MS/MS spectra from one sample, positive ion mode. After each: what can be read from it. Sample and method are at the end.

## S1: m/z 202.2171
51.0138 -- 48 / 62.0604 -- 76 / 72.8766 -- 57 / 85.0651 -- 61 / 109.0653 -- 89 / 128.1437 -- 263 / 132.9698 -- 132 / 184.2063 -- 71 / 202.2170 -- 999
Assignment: Main product ions: 128.1437 C8H18N+, 62.0604 C2H8NO+. The ion is C12H28NO+. It comes off at 4.5 min.

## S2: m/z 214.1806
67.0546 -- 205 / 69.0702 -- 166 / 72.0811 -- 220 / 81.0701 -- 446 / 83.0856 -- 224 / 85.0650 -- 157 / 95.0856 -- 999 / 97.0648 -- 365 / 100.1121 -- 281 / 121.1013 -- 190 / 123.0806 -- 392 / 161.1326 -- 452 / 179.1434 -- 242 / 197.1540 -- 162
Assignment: Fragment formulas: 161.1326 C12H17+, 95.0856 C7H11+, 81.0701 C6H9+. The ion is C12H24NO2+. It comes off at 4.8 min.

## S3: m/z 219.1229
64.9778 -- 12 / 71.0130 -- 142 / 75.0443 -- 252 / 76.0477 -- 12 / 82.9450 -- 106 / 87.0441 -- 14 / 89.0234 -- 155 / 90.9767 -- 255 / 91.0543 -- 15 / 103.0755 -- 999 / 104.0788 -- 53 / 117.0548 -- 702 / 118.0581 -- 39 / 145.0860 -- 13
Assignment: Assigned ions: 117.0548 C5H9O3+, 103.0755 C5H11O2+, 75.0443 C3H7O2+. C10H19O5+; most likely C10H18O5 as [M+H]+. No structure assigned. It comes off at 4.9 min.
Possible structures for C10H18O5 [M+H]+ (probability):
diethyl 2-ethoxy-2-methylpropanedioate, CCOC(=O)C(C)(OCC)C(=O)OCC: 7%
ethyl 4,4-diethoxy-2-oxobutanoate, CCOC(=O)C(=O)CC(OCC)OCC: 7%
ethyl 4,4-diethoxy-3-oxobutanoate, CCOC(=O)CC(=O)C(OCC)OCC: 4%
none of these: 82%

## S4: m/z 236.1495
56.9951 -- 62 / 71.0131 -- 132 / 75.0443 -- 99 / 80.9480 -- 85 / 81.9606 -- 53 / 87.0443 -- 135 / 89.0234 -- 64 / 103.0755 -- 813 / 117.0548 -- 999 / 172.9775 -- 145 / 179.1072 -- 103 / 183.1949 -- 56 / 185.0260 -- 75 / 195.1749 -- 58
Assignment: Peaks explained: 117.0548 C5H9O3+, 103.0755 C5H11O2+, 87.0443 C4H7O2+. C10H22NO5+; most likely C10H18O5 as [M+NH4]+. No structure assigned. It comes off at 5.0 min.

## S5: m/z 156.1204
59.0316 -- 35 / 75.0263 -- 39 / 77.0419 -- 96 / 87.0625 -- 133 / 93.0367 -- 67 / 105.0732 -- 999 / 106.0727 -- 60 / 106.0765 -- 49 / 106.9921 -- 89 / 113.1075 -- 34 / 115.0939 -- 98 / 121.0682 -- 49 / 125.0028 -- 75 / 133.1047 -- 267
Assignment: Unknown. It comes off at 5.0 min.

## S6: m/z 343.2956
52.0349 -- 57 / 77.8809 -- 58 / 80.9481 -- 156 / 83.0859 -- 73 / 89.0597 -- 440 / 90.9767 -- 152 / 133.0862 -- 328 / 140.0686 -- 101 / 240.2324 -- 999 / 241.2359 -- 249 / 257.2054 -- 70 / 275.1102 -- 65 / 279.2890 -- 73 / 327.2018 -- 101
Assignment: The ion is C19H39N2O3+. Likely class: Carboxylic acids and derivatives. This ion alone may not settle the call. It comes off at 5.1 min.

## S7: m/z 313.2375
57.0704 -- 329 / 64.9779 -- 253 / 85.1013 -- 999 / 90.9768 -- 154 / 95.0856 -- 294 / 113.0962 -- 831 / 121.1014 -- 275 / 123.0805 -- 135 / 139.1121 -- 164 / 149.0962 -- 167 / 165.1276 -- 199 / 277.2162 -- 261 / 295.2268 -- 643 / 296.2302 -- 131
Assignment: Main product ions: 295.2268 C18H31O3+, 121.1014 C9H13+, 113.0962 C7H13O+, 95.0856 C7H11+, 85.1013 C6H13+, 57.0704 C4H9+. The ion is C18H33O4+. It comes off at 5.1 min.
Possible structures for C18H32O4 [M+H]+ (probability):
10,12-dioxooctadecanoic acid, CCCCCCC(=O)CC(=O)CCCCCCCCC(=O)O: 13%
none of these: 87%

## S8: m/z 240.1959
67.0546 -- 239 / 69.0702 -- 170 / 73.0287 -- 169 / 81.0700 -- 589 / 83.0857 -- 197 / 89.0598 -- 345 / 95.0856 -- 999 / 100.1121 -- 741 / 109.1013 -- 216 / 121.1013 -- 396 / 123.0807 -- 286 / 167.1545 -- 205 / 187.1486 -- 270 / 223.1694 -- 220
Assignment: Fragment formulas: 123.0807 C8H11O+, 121.1013 C9H13+, 95.0856 C7H11+, 81.0700 C6H9+. The ion is C14H26NO2+. It comes off at 5.3 min.

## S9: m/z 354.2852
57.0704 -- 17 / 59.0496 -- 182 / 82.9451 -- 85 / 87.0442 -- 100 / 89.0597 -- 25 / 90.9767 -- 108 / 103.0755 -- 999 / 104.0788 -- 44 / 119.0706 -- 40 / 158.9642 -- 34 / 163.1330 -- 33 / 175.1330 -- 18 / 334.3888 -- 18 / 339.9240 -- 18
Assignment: Fragments: 103.0755 C5H11O2+, 87.0442 C4H7O2+, 59.0496 C3H7O+. C17H40NO6+; most likely C17H36O6 as [M+NH4]+. No structure assigned. Likely class: Organooxygen compounds. It comes off at 6.0 min.
Possible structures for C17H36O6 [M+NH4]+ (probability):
CCCCOCCOCCOCOCCOCCOCCCC: 42%
none of these: 58%

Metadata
Instrument: Q Exactive
Study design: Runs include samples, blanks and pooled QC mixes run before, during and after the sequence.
Project: Laboratory UC Berkeley Metabolomics
Repository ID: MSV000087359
